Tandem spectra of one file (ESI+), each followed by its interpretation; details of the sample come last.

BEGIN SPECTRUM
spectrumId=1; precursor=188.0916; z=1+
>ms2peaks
81.0336/0.912 = C5H5O+ (C3H9NO3 lost)
84.0446/0.443 = C4H6NO+ (C4H8O3 lost)
95.0490/0.726 = C6H7O+ (C2H7NO3 lost)
98.0601/0.502 = C5H8NO+ (C3H6O3 lost)
114.0548/0.517 = C5H8NO2+ (C3H6O2 lost)
127.0387/0.337 = C6H7O3+ (C2H7NO lost)
128.0343/0.329 = C5H6NO3+ (C3H8O lost)
128.0706/0.480 = C6H10NO2+ (C2H4O2 lost)
129.0543/0.423 = C6H9O3+ (C2H5NO lost)
142.0859/0.427 = C7H12NO2+ (CH2O2 lost)
146.0813/0.588 = C6H12NO3+ (C2H2O lost)
147.0250/0.499
170.0808/0.407 = C8H12NO3+ (H2O lost)
188.0919/1.000 = C8H14NO4+ precursor
END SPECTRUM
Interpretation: Likely formula C8H13NO4 ([M+H]+, ion C8H14NO4+). Eluted at 9 s.

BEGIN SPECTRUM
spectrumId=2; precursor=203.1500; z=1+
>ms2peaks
70.0654/0.305 = C4H8N+ (C4H11N3O2 lost)
71.0606/0.091 = C3H7N2+ (C5H12N2O2 lost)
84.0808/0.066 = C5H10N+ (C3H9N3O2 lost)
85.0284/0.082 = C4H5O2+ (C4H14N4 lost)
88.0869/0.211 = C3H10N3+ (C5H9NO2 lost)
100.0756/1.000 = C5H10NO+ (C3H9N3O lost)
115.0865/0.065 = C5H11N2O+ (C3H8N2O lost)
116.0705/0.336 = C5H10NO2+ (C3H9N3 lost)
126.0913/0.112 = C7H12NO+ (CH7N3O lost)
133.0970/0.054 = C5H13N2O2+ (C3H6N2 lost)
143.1178/0.056 = C7H15N2O+ (CH4N2O lost)
158.1287/0.155 = C7H16N3O+ (CH3NO lost)
172.1080/0.105 = C7H14N3O2+ (CH5N lost)
203.1531/0.399
END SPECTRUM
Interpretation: Likely formula C8H18N4O2 ([M+H]+, ion C8H19N4O2+). Eluted at 20 s.
Structure candidates for C8H18N4O2 [M+H]+, most likely first: Symmetric dimethylarginine, CN=C(NC)NCCCC(N)C(=O)O 42%; other 58%

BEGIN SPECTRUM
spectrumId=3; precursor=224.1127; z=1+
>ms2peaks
61.0400/0.163
74.0602/0.265 = C3H8NO+ (C5H10O5 lost)
84.0808/0.159 = C5H10N+ (C3H8O6 lost)
86.0601/0.426 = C4H8NO+ (C4H10O5 lost)
97.0284/0.164 = C5H5O2+ (C3H13NO4 lost)
104.9923/0.281
116.9921/0.130
118.0861/1.000 = C5H12NO2+ (C3H6O4 lost)
158.0811/0.257 = C7H12NO3+ (CH6O3 lost)
164.9202/0.998
164.9306/0.491
166.0838/0.185
188.0915/0.507 = C8H14NO4+ (2 H2O lost)
206.1022/0.969 = C8H16NO5+ (H2O lost)
END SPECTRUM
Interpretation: Likely formula C8H17NO6 ([M+H]+, ion C8H18NO6+). Eluted at 15 s.

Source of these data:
Organism or sample type: Homo sapiens
Instrument: Q Exactive
Preparation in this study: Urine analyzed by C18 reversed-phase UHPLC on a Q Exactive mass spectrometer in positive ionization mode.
Material: urine
Method: C18 RP-UHPLC positive mode, Q Exactive
Clinical group: type 1 diabetes
Project: SEED Grants - - Urine
